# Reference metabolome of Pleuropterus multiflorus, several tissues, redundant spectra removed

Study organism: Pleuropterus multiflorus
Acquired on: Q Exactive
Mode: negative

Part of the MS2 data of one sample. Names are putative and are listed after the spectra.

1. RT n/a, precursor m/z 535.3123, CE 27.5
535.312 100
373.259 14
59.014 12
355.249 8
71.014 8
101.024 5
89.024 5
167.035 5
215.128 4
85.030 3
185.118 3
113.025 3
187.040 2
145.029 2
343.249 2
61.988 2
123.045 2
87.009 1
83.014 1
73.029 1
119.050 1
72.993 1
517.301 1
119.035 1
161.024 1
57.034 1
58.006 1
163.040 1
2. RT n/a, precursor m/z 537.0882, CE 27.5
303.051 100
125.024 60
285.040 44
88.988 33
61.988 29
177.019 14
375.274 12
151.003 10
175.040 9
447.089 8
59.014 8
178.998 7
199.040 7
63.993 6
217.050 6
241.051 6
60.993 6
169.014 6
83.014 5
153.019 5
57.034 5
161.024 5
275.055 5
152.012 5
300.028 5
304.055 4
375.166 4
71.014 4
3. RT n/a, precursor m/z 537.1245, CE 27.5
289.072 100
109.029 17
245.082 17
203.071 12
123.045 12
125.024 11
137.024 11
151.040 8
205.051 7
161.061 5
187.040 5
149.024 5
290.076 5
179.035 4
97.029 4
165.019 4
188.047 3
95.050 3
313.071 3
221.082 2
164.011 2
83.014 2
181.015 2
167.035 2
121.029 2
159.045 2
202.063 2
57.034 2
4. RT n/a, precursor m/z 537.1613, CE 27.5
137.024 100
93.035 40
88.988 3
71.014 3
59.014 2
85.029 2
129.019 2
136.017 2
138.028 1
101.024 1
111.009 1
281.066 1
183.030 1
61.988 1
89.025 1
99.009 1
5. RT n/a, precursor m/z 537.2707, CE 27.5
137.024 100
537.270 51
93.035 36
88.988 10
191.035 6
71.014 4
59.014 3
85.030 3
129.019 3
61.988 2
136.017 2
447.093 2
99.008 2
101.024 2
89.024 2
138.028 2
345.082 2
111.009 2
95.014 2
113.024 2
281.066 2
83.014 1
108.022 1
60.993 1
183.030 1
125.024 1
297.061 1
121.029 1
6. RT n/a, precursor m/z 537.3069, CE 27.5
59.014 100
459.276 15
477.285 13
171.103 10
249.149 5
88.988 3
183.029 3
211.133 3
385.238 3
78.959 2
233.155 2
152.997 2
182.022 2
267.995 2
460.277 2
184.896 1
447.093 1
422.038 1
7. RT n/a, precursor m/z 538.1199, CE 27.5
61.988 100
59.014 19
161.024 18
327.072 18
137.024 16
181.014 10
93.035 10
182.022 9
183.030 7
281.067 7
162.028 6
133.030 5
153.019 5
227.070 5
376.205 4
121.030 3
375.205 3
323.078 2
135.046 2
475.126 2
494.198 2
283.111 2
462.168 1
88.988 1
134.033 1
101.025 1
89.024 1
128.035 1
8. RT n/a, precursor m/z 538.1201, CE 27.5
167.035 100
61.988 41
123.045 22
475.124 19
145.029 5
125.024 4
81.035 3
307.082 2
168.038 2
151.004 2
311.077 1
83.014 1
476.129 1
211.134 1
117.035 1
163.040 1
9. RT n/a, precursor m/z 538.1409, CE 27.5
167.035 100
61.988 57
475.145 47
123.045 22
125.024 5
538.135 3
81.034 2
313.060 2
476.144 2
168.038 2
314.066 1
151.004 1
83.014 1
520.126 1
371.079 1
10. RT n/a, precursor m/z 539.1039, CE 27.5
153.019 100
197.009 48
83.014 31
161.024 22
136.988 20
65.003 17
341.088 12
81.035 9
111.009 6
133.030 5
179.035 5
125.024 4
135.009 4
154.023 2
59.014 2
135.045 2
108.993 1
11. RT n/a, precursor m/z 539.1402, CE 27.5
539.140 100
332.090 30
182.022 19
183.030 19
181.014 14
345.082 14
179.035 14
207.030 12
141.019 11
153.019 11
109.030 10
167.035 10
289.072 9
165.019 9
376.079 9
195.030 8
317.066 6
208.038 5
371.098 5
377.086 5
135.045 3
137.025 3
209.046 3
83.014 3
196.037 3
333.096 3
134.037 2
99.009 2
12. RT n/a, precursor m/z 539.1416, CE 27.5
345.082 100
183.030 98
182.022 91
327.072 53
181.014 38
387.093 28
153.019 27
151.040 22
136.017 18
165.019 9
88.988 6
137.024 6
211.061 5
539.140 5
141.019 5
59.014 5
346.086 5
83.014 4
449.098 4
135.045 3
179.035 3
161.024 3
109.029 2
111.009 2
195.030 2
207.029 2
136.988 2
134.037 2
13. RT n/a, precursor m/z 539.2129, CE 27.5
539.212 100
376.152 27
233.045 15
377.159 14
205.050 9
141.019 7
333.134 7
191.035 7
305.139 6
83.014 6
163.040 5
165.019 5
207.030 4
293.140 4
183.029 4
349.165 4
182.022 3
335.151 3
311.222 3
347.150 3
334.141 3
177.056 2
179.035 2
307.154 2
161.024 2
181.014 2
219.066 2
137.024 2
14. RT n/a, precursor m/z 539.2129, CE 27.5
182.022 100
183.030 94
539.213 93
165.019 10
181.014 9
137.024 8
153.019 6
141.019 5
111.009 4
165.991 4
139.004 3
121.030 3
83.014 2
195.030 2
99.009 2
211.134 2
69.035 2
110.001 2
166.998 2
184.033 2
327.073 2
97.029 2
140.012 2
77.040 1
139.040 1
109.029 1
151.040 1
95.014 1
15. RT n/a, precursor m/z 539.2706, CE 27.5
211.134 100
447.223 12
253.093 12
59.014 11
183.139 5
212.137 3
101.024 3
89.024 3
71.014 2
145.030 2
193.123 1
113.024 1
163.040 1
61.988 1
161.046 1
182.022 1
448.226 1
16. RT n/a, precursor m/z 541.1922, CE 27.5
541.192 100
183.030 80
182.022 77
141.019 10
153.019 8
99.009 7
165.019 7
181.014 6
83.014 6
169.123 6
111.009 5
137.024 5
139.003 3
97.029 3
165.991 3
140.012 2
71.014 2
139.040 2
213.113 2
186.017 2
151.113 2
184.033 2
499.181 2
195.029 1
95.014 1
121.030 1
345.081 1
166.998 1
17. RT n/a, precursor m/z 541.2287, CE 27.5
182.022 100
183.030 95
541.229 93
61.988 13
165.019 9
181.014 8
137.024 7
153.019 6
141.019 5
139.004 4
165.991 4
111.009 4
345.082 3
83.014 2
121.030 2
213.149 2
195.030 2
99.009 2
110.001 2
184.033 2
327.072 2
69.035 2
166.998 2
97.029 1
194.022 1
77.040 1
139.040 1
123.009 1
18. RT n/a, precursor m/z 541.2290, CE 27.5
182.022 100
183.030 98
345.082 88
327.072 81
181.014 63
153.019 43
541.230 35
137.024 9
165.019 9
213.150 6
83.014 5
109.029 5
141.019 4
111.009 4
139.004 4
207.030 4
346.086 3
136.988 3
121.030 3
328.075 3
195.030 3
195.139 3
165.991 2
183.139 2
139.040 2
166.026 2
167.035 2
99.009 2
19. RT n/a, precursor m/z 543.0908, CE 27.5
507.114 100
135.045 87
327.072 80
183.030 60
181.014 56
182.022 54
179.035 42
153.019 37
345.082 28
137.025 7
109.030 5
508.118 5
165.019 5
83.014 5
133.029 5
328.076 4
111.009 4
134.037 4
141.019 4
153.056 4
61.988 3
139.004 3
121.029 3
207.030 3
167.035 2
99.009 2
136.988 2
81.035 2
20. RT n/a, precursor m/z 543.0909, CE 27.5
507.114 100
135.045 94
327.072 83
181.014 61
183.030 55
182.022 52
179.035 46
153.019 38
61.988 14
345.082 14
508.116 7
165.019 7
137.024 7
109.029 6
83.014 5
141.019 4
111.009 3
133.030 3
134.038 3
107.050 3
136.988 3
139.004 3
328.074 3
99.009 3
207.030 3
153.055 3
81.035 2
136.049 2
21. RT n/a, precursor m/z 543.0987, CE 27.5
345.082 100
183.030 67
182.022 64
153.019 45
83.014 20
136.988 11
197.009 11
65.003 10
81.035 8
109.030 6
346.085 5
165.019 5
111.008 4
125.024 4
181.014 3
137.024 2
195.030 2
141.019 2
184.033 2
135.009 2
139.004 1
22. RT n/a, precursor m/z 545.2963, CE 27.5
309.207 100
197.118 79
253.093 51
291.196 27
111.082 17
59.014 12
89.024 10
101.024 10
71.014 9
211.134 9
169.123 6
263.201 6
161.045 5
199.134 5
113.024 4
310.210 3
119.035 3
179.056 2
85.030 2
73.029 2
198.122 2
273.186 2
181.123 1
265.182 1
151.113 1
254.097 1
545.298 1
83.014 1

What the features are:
1 (535.3123): Ion formula C26H47O11-; adduct and structure open.
Peak assignments: 535.312: precursor | 517.301: C26H45O10- | 373.259: C20H37O6- | 355.249: C20H35O5- | 343.249: C19H35O5- | 215.128: C11H19O4- | 187.040: C11H7O3- | 185.118: C10H17O3- | 167.035: C8H7O4- | 163.040: C9H7O3- | 161.024: C9H5O3- | 145.029: C9H5O2- | 123.045: C7H7O2- | 119.050: C8H7O- | 119.035: C4H7O4- | 113.025: C5H5O3- | 101.024: C4H5O3- | 89.024: C3H5O3- | 87.009: C3H3O3- | 85.030: C4H5O2- | 83.014: C4H3O2- | 73.029: C3H5O2- | 72.993: C2HO3- | 71.014: C3H3O2- | 59.014: C2H3O2- | 57.034: C3H5O-
2 (537.0882): Ion formula C23H21O15-; adduct and structure open. Likely class: Flavonoids.
Peak assignments: 303.051: C15H11O7- | 285.040: C15H9O6- | 241.051: C14H9O4- | 217.050: C12H9O4- | 199.040: C12H7O3- | 177.019: C9H5O4- | 175.040: C10H7O3- | 169.014: C7H5O5- | 161.024: C9H5O3- | 153.019: C7H5O4- | 125.024: C6H5O3- | 88.988: C2HO4- | 83.014: C4H3O2- | 71.014: C3H3O2- | 60.993: CHO3- | 59.014: C2H3O2- | 57.034: C3H5O-
3 (537.1245): Likely formula C24H26O14 ([M-H]-, ion C24H25O14-). Likely class: Flavonoids.
Peak assignments: 289.072: C15H13O6- | 245.082: C14H13O4- | 205.051: C11H9O4- | 203.071: C12H11O3- | 187.040: C11H7O3- | 179.035: C9H7O4- | 161.061: C10H9O2- | 151.040: C8H7O3- | 149.024: C8H5O3- | 137.024: C7H5O3- | 125.024: C6H5O3- | 123.045: C7H7O2- | 109.029: C6H5O2-
Chance of each structure for C24H26O14 [M-H]-: O=C(O)CC(=O)OCC1OC(Oc2cc(O)c3c(c2)OC(c2ccc(O)c(O)c2)C(O)C3)C(O)C(O)C1O (in silico) (0.19) | O=C(O)CC(=O)OCC1OC(Oc2cc(O)cc3c2CC(O)C(c2ccc(O)c(O)c2)O3)C(O)C(O)C1O (in silico) (0.05) | something else (0.76)
4 (537.1613): Likely formula C25H30O13 ([M-H]-, ion C25H29O13-).
Peak assignments: 137.024: C7H5O3- | 93.035: C6H5O-
5 (537.2707): Likely formula C28H42O10 ([M-H]-, ion C28H41O10-). Likely class: Prenol lipids.
Peak assignments: 537.270: precursor | 191.035: C10H7O4- | 137.024: C7H5O3- | 93.035: C6H5O- | 88.988: C2HO4- | 71.014: C3H3O2-
6 (537.3069): Ion formula C29H45O9-; adduct and structure open.
Peak assignments: 459.276: C27H39O6- | 249.149: C15H21O3- | 171.103: C9H15O3- | 59.014: C2H3O2-
7 (538.1199): The ion is best explained as C23H24NO14-.
Peak assignments: 327.072: C14H15O9- | 281.067: C13H13O7- | 183.030: C8H7O5- | 181.014: C8H5O5- | 161.024: C9H5O3- | 153.019: C7H5O4- | 137.024: C7H5O3- | 133.030: C8H5O2- | 93.035: C6H5O- | 59.014: C2H3O2-
8 (538.1201): Precursor ion composition C23H24NO14-; no structure assigned.
Peak assignments: 167.035: C8H7O4- | 145.029: C9H5O2- | 123.045: C7H7O2-
9 (538.1409): Unassigned.
10 (539.1039): Tentative composition C23H23O15-.
Peak assignments: 341.088: C15H17O9- | 197.009: C8H5O6- | 179.035: C9H7O4- | 161.024: C9H5O3- | 153.019: C7H5O4- | 133.030: C8H5O2- | 125.024: C6H5O3- | 111.009: C5H3O3- | 83.014: C4H3O2- | 81.035: C5H5O- | 65.003: C4HO-
11 (539.1402): Likely formula C24H28O14 ([M-H]-, ion C24H27O14-).
Peak assignments: 539.140: precursor | 376.079: C18H16O9-• | 371.098: C16H19O10- | 345.082: C14H17O10- | 332.090: C17H16O7-• | 317.066: C16H13O7- | 289.072: C15H13O6- | 209.046: C10H9O5- | 208.038: C10H8O5-• | 207.030: C10H7O5- | 195.030: C9H7O5- | 183.030: C8H7O5- | 182.022: C8H6O5-• | 181.014: C8H5O5- | 179.035: C9H7O4- | 167.035: C8H7O4- | 165.019: C8H5O4- | 153.019: C7H5O4- | 141.019: C6H5O4- | 137.025: C7H5O3- | 135.045: C8H7O2- | 109.030: C6H5O2- | 99.009: C4H3O3- | 83.014: C4H3O2-
12 (539.1416): Likely formula C24H28O14 ([M-H]-, ion C24H27O14-).
Peak assignments: 539.140: precursor | 387.093: C16H19O11- | 345.082: C14H17O10- | 327.072: C14H15O9- | 211.061: C10H11O5- | 183.030: C8H7O5- | 182.022: C8H6O5-• | 181.014: C8H5O5- | 165.019: C8H5O4- | 153.019: C7H5O4- | 151.040: C8H7O3- | 141.019: C6H5O4- | 137.024: C7H5O3- | 136.017: C7H4O3-• | 88.988: C2HO4- | 83.014: C4H3O2- | 59.014: C2H3O2-
13 (539.2129): Likely formula C26H36O12 ([M-H]-, ion C26H35O12-).
Peak assignments: 539.212: precursor | 376.152: C20H24O7-• | 349.165: C19H25O6- | 347.150: C19H23O6- | 335.151: C18H23O6- | 333.134: C18H21O6- | 311.222: C18H31O4- | 305.139: C17H21O5- | 293.140: C16H21O5- | 233.045: C12H9O5- | 207.030: C10H7O5- | 205.050: C11H9O4- | 191.035: C10H7O4- | 183.029: C8H7O5- | 182.022: C8H6O5-• | 181.014: C8H5O5- | 179.035: C9H7O4- | 177.056: C10H9O3- | 165.019: C8H5O4- | 163.040: C9H7O3- | 161.024: C9H5O3- | 141.019: C6H5O4- | 137.024: C7H5O3- | 83.014: C4H3O2-
14 (539.2129): Tentative composition C26H35O12-.
Peak assignments: 539.213: precursor | 183.030: C8H7O5- | 182.022: C8H6O5-• | 181.014: C8H5O5- | 165.019: C8H5O4- | 153.019: C7H5O4- | 141.019: C6H5O4- | 137.024: C7H5O3-
15 (539.2706): Ion formula C24H43O13-; adduct and structure open.
Peak assignments: 447.223: C21H35O10- | 253.093: C9H17O8- | 211.134: C12H19O3- | 183.139: C11H19O2- | 59.014: C2H3O2-
16 (541.1922): Likely formula C25H34O13 ([M-H]-, ion C25H33O13-).
Peak assignments: 541.192: precursor | 183.030: C8H7O5- | 182.022: C8H6O5-• | 181.014: C8H5O5- | 169.123: C10H17O2- | 165.019: C8H5O4- | 153.019: C7H5O4- | 141.019: C6H5O4- | 137.024: C7H5O3- | 111.009: C5H3O3- | 99.009: C4H3O3- | 83.014: C4H3O2-
17 (541.2287): Ion formula C26H37O12-; adduct and structure open.
Peak assignments: 541.229: precursor | 183.030: C8H7O5- | 182.022: C8H6O5-• | 181.014: C8H5O5- | 165.019: C8H5O4- | 153.019: C7H5O4- | 141.019: C6H5O4- | 137.024: C7H5O3-
18 (541.2290): Likely formula C26H38O12 ([M-H]-, ion C26H37O12-).
Peak assignments: 541.230: precursor | 345.082: C14H17O10- | 327.072: C14H15O9- | 213.150: C12H21O3- | 183.030: C8H7O5- | 182.022: C8H6O5-• | 181.014: C8H5O5- | 165.019: C8H5O4- | 153.019: C7H5O4- | 141.019: C6H5O4- | 137.024: C7H5O3- | 111.009: C5H3O3- | 109.029: C6H5O2- | 83.014: C4H3O2-
19 (543.0908): Likely formula C23H24O13 ([M+Cl]-, ion C23H24ClO13-).
Peak assignments: 507.114: C23H23O13- | 345.082: C14H17O10- | 327.072: C14H15O9- | 183.030: C8H7O5- | 182.022: C8H6O5-• | 181.014: C8H5O5- | 179.035: C9H7O4- | 165.019: C8H5O4- | 153.019: C7H5O4- | 137.025: C7H5O3- | 135.045: C8H7O2- | 133.029: C8H5O2- | 109.030: C6H5O2- | 83.014: C4H3O2-
20 (543.0909): Ion formula C23H24ClO13-; adduct and structure open.
Peak assignments: 507.114: C23H23O13- | 345.082: C14H17O10- | 327.072: C14H15O9- | 183.030: C8H7O5- | 182.022: C8H6O5-• | 181.014: C8H5O5- | 179.035: C9H7O4- | 165.019: C8H5O4- | 153.019: C7H5O4- | 137.024: C7H5O3- | 135.045: C8H7O2- | 109.029: C6H5O2- | 83.014: C4H3O2-
21 (543.0987): Tentative composition C22H23O16-.
Peak assignments: 345.082: C14H17O10- | 197.009: C8H5O6- | 183.030: C8H7O5- | 182.022: C8H6O5-• | 165.019: C8H5O4- | 153.019: C7H5O4- | 125.024: C6H5O3- | 111.008: C5H3O3- | 109.030: C6H5O2- | 83.014: C4H3O2- | 81.035: C5H5O- | 65.003: C4HO-
22 (545.2963): Ion formula C27H45O11-; adduct and structure open.
Peak assignments: 545.298: precursor | 309.207: C18H29O4- | 291.196: C18H27O3- | 263.201: C17H27O2- | 253.093: C9H17O8- | 211.134: C12H19O3- | 199.134: C11H19O3- | 197.118: C11H17O3- | 169.123: C10H17O2- | 161.045: C6H9O5- | 113.024: C5H5O3- | 111.082: C7H11O- | 101.024: C4H5O3- | 89.024: C3H5O3- | 71.014: C3H3O2- | 59.014: C2H3O2-
